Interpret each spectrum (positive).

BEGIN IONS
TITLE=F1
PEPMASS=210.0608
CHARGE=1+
129.019 26 C5H5O4+ loss of CH7NO3
147.030 37
149.064 11
166.007 9
166.041 9
174.992 19
175.025 81 C6H7O6+ loss of H2O + NH3
181.033 13 C5H9O7+ loss of CH3N
189.008 14
193.010 15
193.035 100 C6H9O7+ loss of NH3
194.036 9
195.131 9
210.061 45 precursor
END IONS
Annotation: Ion formula C6H12NO7+; adduct and structure open. Retention 0.4 min.

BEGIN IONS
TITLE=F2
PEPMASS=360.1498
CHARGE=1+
85.030 43
97.031 22
109.029 9 C6H5O2+
127.039 53 C6H7O3+
132.103 10
145.052 100
146.059 13
163.061 89 C6H11O5+
172.041 10
180.091 33
198.099 12
203.038 9 C4H11O9+
216.980 10
287.020 10
END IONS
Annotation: Ion formula C12H26NO11+; adduct and structure open. Retention 0.4 min.

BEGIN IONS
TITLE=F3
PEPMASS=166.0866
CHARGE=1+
84.964 8
93.068 5
103.057 6
105.092 5
120.082 100 C8H10N+ loss of CH2O2
125.979 8
126.054 6 C6H8NO2+ loss of C3H4
131.045 5
143.996 8
149.061 9
150.067 5
153.054 5
162.008 31
166.086 84 precursor
END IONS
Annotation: Ion formula C9H12NO2+; adduct and structure open. Retention 0.7 min.
Candidates, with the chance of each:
- Cinnamic acid, O=C(O)C=Cc1ccccc1 as [M+NH4]+, p=30%
- Phenylalanine, NC(Cc1ccccc1)C(=O)O as [M+H]+, p=9%
- 2,3,5,6-tetrahydro-1H-indole-2-carboxylic acid, O=C(O)C1CC2=CCCC=C2N1 as [M+H]+, p=3%
- other, p=58%

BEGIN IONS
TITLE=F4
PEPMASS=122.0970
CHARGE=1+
105.071 93 C8H9+ loss of NH3
106.071 16
109.968 9
122.096 100 precursor
END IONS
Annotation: Ion formula C8H12N+; adduct and structure open. Retention 1.1 min.

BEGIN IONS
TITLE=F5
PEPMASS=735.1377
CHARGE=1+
119.049 7 C8H7O+
147.045 32 C9H7O2+
148.049 10
169.026 8 C9H6NaO2+
233.028 32
234.031 4
337.115 3
379.063 100
380.069 15
381.073 5
END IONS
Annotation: Ion formula C30H32NaO20+; adduct and structure open. Retention 1.4 min.

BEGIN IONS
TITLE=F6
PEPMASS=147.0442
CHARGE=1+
102.953 8
105.030 4
119.048 32 C8H7O+ loss of CO
130.019 6
147.045 100 precursor
END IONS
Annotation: Ion formula C9H7O2+; adduct and structure open. Retention 1.5 min.

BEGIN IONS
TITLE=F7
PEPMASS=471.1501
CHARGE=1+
85.029 4
129.055 6 C6H9O3+
147.067 3
163.039 100 C9H7O3+
164.043 10
325.092 65 C15H17O8+
326.094 10
END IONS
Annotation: Ion C21H27O12+, likely [M+H]+ of C21H26O12; structure open. Retention 1.6 min.
Candidates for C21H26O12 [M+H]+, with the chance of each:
- CC1OC(OCC2OC(Oc3ccc4ccc(=O)oc4c3)C(O)C(O)C2O)C(O)C(O)C1O, p=43%
- CC1OC(OC2C(Oc3ccc4ccc(=O)oc4c3)OC(CO)C(O)C2O)C(O)C(O)C1O, p=6%
- other, p=51%

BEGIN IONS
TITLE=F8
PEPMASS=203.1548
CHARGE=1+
144.081 100 C10H10N+ loss of C3H9N
145.084 11
203.154 50 precursor
END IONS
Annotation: Ion formula C13H19N2+; adduct and structure open. Likely class: Indoles and derivatives. Retention 1.6 min.
Candidates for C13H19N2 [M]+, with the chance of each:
- N,N,N-trimethyltryptamine, C[N+](C)(C)CCc1c[nH]c2ccccc12, p=30%
- other, p=70%

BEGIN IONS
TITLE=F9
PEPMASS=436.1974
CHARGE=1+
172.077 12 C11H10NO+
202.087 33 C12H12NO2+
203.086 4 C16H11+
207.066 5 C11H11O4+
217.794 4
224.107 8 C15H14NO+
225.981 4
226.087 13 C14H12NO2+
256.132 43 C16H18NO2+
257.138 11
274.142 25 C16H20NO3+
276.064 4
325.099 4
436.197 100 precursor
END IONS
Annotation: Ion C22H30NO8+, likely [M+H]+ of C22H29NO8; structure open. Likely class: Quinolines and derivatives. Retention 1.7 min.

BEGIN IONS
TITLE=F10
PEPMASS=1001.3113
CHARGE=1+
129.055 3
193.050 100 C10H9O4+
194.053 12
195.050 3
303.088 3
355.103 33 C16H19O9+
356.104 6
465.141 5
501.161 50
502.163 7
503.169 3
END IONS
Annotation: Ion formula C44H57O26+; adduct and structure open. Likely class: Coumarins and derivatives. Retention 1.7 min.

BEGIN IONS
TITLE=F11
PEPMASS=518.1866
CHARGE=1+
133.027 3
178.027 4
193.049 100 C10H9O4+
194.052 9
355.102 24 C16H19O9+
356.106 6
501.160 5 C22H29O13+ loss of NH3
END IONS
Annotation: Ion C22H32NO13+, likely [M+NH4]+ of C22H28O13; structure open. Likely class: Coumarins and derivatives. Retention 1.7 min.
Candidates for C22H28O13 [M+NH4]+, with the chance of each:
- COc1cc2ccc(=O)oc2cc1OC1OC(COC2OC(C)C(O)C(O)C2O)C(O)C(O)C1O, p=19%
- COc1cc2oc(=O)ccc2cc1OC1OC(COC2OC(C)C(O)C(O)C2O)C(O)C(O)C1O (in silico), p=3%
- other, p=78%

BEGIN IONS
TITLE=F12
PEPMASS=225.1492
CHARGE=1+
107.086 5 C8H11+
119.088 6
123.081 6 C8H11O+
137.133 7 C10H17+ loss of C3H4O3
147.117 6 C11H15+ loss of C2H6O3
151.076 7 C9H11O2+ loss of C4H10O
161.132 10 C12H17+ loss of CH2O2 + H2O
165.124 5
179.144 41 C12H19O+ loss of CH2O2
180.146 5
189.128 19 C13H17O+ loss of 2 H2O
207.139 100 C13H19O2+ loss of H2O
208.143 12
225.149 76 precursor
END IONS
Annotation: Ion formula C13H21O3+; adduct and structure open. Retention 2.3 min.

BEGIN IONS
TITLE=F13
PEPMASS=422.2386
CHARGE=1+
85.028 4 C4H5O2+
121.101 5 C9H13+
123.078 6
127.037 4
137.130 4
161.132 7 C12H17+
179.144 16 C12H19O+
189.128 7 C13H17O+
207.141 33
208.145 8
225.150 100 C13H21O3+
243.159 45 C13H23O4+
244.161 5
END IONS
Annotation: Ion C19H36NO9+, likely [M+NH4]+ of C19H32O9; structure open. Retention 2.3 min.

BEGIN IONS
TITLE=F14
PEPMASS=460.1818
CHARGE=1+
111.043 3
134.061 55 C8H8NO+
147.042 4
147.065 4 C6H11O4+
152.071 100 C8H10NO2+
153.074 18
159.108 4
161.132 4
181.051 5 C9H9O4+
226.005 6
279.133 5
298.133 5
457.243 11
458.255 5
END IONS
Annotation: Ion C20H30NO11+, likely [M+H]+ of C20H29NO11; structure open. Retention 2.4 min.

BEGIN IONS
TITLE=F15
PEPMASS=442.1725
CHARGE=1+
85.027 6 C4H5O2+
175.039 17 C10H7O3+
184.056 7
188.038 5 C3H10NO8+
203.064 6
217.084 10 C13H13O3+
227.072 20
245.083 100
246.085 9
261.077 10 C14H13O5+
265.122 5 C18H17O2+
273.076 7
333.048 5
407.138 60
END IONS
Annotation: Ion formula C20H28NO10+; adduct and structure open. Likely class: Coumarins and derivatives. Retention 2.4 min.

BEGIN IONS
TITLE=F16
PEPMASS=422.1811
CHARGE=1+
109.031 3
176.070 7 C10H10NO2+
188.071 28 C11H10NO2+
200.072 7 C12H10NO2+
203.068 3
228.105 4 C7H18NO7+
242.119 76 C15H16NO2+
243.119 17
260.130 30 C15H18NO3+
261.136 7
263.087 6
385.115 4
408.086 4
422.183 100 precursor
END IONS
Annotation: Ion C21H28NO8+, likely [M+H]+ of C21H27NO8; structure open. Likely class: Quinolines and derivatives. Retention 2.5 min.

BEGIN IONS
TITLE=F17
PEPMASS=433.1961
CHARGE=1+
116.049 5 C8H6N+
121.065 7 C8H9O+
122.061 6
134.060 100 C8H8NO+
135.063 9
152.068 7
242.121 4
296.114 20 C14H18NO6+
297.121 4
433.197 61 precursor
END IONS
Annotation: Ion C22H29N2O7+, likely [M+H]+ of C22H28N2O7; structure open. Likely class: Benzene and substituted derivatives. Retention 2.6 min.
Candidates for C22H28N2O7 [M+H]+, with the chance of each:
- CNc1ccccc1C(=O)OCC1OC(Oc2ccc(CCN)cc2)C(O)C(O)C1O (in silico), p=19%
- other, p=81%

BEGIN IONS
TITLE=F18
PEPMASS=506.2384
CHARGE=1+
95.014 10 C5H3O2+
161.060 32 C10H9O2+
173.093 8
191.073 9
213.091 10 C14H13O2+
375.184 41
376.187 15
407.185 9 C25H27O5+ loss of CH9NO4
409.201 8 C25H29O5+ loss of CH7NO4
425.197 67 C25H29O6+ loss of CH7NO3
426.199 16
427.208 20 C25H31O6+ loss of CH5NO3
471.201 100 C26H31O8+ loss of H2O + NH3
472.203 21
END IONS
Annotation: Ion formula C26H36NO9+; adduct and structure open. Retention 2.6 min.

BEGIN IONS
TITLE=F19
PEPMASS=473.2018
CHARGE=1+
81.033 22 C5H5O+
109.030 23
127.040 100 C6H7O3+
137.134 12
179.142 16 C12H19O+
207.137 38 C13H19O2+
213.049 16
225.147 18 C13H21O3+
226.154 10
231.046 53
243.180 11
443.700 11
455.187 66 C22H31O10+ loss of H2O
471.197 11
END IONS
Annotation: Ion formula C22H33O11+; adduct and structure open. Retention 2.7 min.

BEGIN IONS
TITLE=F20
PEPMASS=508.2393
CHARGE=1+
85.027 14
105.018 17 C3H5O4+
127.038 16 C6H7O3+
145.051 19
159.032 17
207.137 26 C13H19O2+
225.150 100
226.148 18
231.050 37 C9H11O7+
243.161 74 C13H23O4+
249.062 14 C9H13O8+
473.202 13 C22H33O11+ loss of H2O + NH3
506.135 16
508.234 21 precursor
END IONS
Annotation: Ion formula C22H38NO12+; adduct and structure open. Retention 2.7 min.

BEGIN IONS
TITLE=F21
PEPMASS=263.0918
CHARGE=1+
147.044 4 C9H7O2+
161.020 4
175.040 11 C10H7O3+ loss of C4H8O2
187.038 5 C11H7O3+ loss of C3H8O2
189.044 3
191.035 22 C10H7O4+ loss of C4H8O
192.036 3
203.015 3
203.071 58 C12H11O3+ loss of C2H4O2
204.076 6
205.072 3
215.071 4 C13H11O3+ loss of CH4O2
245.084 6
263.092 100 precursor
END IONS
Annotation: Ion C14H15O5+, likely [M+H]+ of C14H14O5; structure open. Likely class: Coumarins and derivatives. Retention 2.7 min.
Candidates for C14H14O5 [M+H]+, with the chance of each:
- Khellactone, CC1(C)Oc2ccc3ccc(=O)oc3c2C(O)C1O, p=30%
- CC1(C)Oc2c(ccc3ccc(=O)oc23)C(O)C1O, p=13%
- CC1(C)Oc2cc3oc(=O)ccc3cc2C(O)C1O, p=6%
- CC1(C)Oc2ccc3c(=O)ccoc3c2C(O)C1O, p=5%
- other, p=46%

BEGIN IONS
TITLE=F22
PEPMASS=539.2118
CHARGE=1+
85.028 4
129.056 3
147.064 4
175.039 74 C10H7O3+
176.041 7
231.102 100 C14H15O3+
232.105 13
341.135 4
377.167 3
393.156 51 C20H25O8+
394.161 6
END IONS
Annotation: Ion C26H35O12+, likely [M+H]+ of C26H34O12; structure open. Likely class: Coumarins and derivatives. Retention 2.9 min.
Candidates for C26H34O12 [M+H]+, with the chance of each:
- CC(C)=CCc1c(OC2OC(COC3OC(C)C(O)C(O)C3O)C(O)C(O)C2O)ccc2ccc(=O)oc12 (in silico), p=18%
- other, p=82%

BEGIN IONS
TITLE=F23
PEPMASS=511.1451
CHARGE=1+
127.040 5 C6H7O3+
145.049 3
159.029 4
175.040 11 C10H7O3+
203.072 5 C12H11O3+
227.070 8 C14H11O3+
229.086 3
231.049 5 C9H11O7+
245.082 100 C14H13O4+
246.085 11
273.076 6 C15H13O5+
287.091 7 C16H15O5+
493.134 21 C23H25O12+ loss of H2O
494.137 5
END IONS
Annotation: Ion formula C23H27O13+; adduct and structure open. Likely class: Coumarins and derivatives. Retention 2.9 min.

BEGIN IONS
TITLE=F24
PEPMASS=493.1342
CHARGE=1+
109.029 5 C6H5O2+
127.040 7 C6H7O3+
145.051 6 C6H9O4+
159.029 4 C6H7O5+
175.038 8 C10H7O3+
203.070 8 C12H11O3+
227.070 9 C14H11O3+
229.089 4
231.051 4 C9H11O7+
245.081 100 C14H13O4+
246.082 14
273.077 7 C15H13O5+
287.092 7 C16H15O5+
493.134 18 precursor
END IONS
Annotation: Ion formula C23H25O12+; adduct and structure open. Likely class: Coumarins and derivatives. Retention 2.9 min.

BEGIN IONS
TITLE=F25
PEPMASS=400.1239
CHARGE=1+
134.059 29 C8H8NO+
135.064 5
148.049 5
152.071 100 C8H10NO2+
153.072 12
310.838 3
END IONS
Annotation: Ion C17H22NO10+, likely [M+H]+ of C17H21NO10; structure open. Retention 2.9 min.
Candidates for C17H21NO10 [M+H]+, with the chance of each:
- CNc1ccccc1C(=O)OC1OC(COC(=O)CC(=O)O)C(O)C(O)C1O (in silico), p=14%
- other, p=86%

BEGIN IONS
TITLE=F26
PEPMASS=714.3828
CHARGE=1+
136.076 5 C8H10NO+
169.134 30 C9H17N2O+
197.128 20 C10H17N2O2+
294.180 5 C15H24N3O3+
360.189 8
376.186 5
417.213 7
500.247 11
518.265 16
519.266 5
597.310 5
615.310 9 C30H43N6O8+ loss of C5H9NO
696.371 10 C35H50N7O8+ loss of H2O
714.382 100 precursor
END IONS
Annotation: Ion C35H52N7O9+, likely [M+H]+ of C35H51N7O9; structure open. Likely class: Carboxylic acids and derivatives. Retention 3.6 min.
Candidates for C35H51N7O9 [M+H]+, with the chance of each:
- CC(C)C1NC(=O)C2CCCN2C(=O)C(C(C)C)NC(=O)C2CCCN2C(=O)C(C(C)O)NC(=O)CNC(=O)C(Cc2ccc(O)cc2)NC1=O (in silico), p=21%
- other, p=79%

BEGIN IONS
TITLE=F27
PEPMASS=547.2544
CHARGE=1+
147.118 12 C11H15+
337.179 13 C22H25O3+
355.191 27 C22H27O4+
405.207 22 C26H29O4+
423.218 31
433.202 25 C27H29O5+
441.226 17 C26H33O6+
451.214 49 C27H31O6+ loss of C2H8O4
452.216 11
469.222 100 C27H33O7+ loss of C2H6O3
470.227 25
487.234 65 C27H35O8+ loss of C2H4O2
488.239 16
547.255 32 precursor
END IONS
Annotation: Ion formula C29H39O10+; adduct and structure open. Retention 3.7 min.

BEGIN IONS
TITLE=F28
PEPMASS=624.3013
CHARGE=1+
405.208 18 C19H33O9+
423.216 28
441.227 32 C26H33O6+
451.214 35 C20H35O11+
459.236 19 C26H35O7+
469.224 72 C20H37O12+
470.228 17
487.233 100 C27H35O8+
488.237 21
525.243 27
547.254 75 C29H39O10+ loss of C2H7NO2
548.257 22
607.274 34 C31H43O12+ loss of NH3
622.028 35
END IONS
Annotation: Ion C31H46NO12+, likely [M+NH4]+ of C31H42O12; structure open. Retention 3.7 min.

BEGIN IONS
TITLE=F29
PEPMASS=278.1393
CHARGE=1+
105.050 3
131.050 6 C9H7O+
139.043 6
143.045 4
189.054 27 C11H9O3+ loss of C4H11NO
200.083 4
201.054 10 C12H9O3+ loss of C3H11NO
215.071 4 C13H11O3+ loss of C2H9NO
225.088 4
226.946 4
227.074 4
243.101 100 C15H15O3+ loss of H2O + NH3
244.063 4
244.102 17
END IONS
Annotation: Ion formula C15H20NO4+; adduct and structure open. Retention 3.9 min.
Candidates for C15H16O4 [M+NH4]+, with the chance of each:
- Auraptenol, C=C(C)C(O)Cc1c(OC)ccc2ccc(=O)oc12, p=31%
- other, p=69%

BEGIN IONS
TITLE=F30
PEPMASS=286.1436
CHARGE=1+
156.082 100 C11H10N+
184.072 7
187.101 8
194.095 11 C14H12N+ loss of C3H8O3
198.090 88 C13H12NO+ loss of C4H8O2
199.096 11
210.093 7 C14H12NO+ loss of C3H8O2
224.107 7 C15H14NO+ loss of C2H6O2
227.095 8
240.142 15
250.124 10 C17H16NO+ loss of 2 H2O
268.134 30 C17H18NO2+ loss of H2O
269.142 12
286.146 17 precursor
END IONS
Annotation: Ion C17H20NO3+, likely [M+H]+ of C17H19NO3; structure open. Retention 4.0 min.

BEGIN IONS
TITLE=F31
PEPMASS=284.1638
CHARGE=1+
129.072 7
139.011 7
152.065 6
180.038 9
180.080 30 C13H10N+
181.090 54
183.111 12
184.113 6 C13H14N+
196.111 100 C14H14N+ loss of C4H8O2
210.129 10 C15H16N+ loss of C3H6O2
228.062 7
231.080 7
238.159 7 C17H20N+ loss of CH2O2
284.161 11 precursor
END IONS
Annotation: Ion C18H22NO2+, likely [M+H]+ of C18H21NO2; structure open. Retention 4.1 min.

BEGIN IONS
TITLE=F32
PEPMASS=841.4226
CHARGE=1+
133.101 15 C10H13+
137.098 25
147.043 11 C9H7O2+
149.098 16
207.064 12 C11H11O4+
481.295 36 C30H41O5+
499.265 13 C29H39O7+
499.305 85 C30H43O6+
500.315 29
517.311 100 C30H45O7+
518.281 22
518.323 46
679.360 15
832.803 13
END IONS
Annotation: Ion C42H65O17+, likely [M+H]+ of C42H64O17; structure open. Retention 4.1 min.

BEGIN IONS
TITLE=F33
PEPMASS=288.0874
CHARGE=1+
184.042 3
216.066 5 C12H10NO3+ loss of C3H4O2
230.045 7 C12H8NO4+ loss of C3H6O
245.068 5
273.064 83
274.068 9
288.087 100 precursor
END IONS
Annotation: Ion C15H14NO5+, likely [M+H]+ of C15H13NO5; structure open. Retention 4.2 min.

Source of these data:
Source: Citrus sinensis
Acquired on: maXis 4G
Preparation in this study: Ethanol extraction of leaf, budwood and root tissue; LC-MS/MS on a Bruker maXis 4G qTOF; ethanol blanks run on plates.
Strain: Valencia scion
Extract: ethanol
Setting: orchard grove
Genotype: rootstock Swingle
Material: Roots
Health: Sick
Disease rating: 4.5
Dataset: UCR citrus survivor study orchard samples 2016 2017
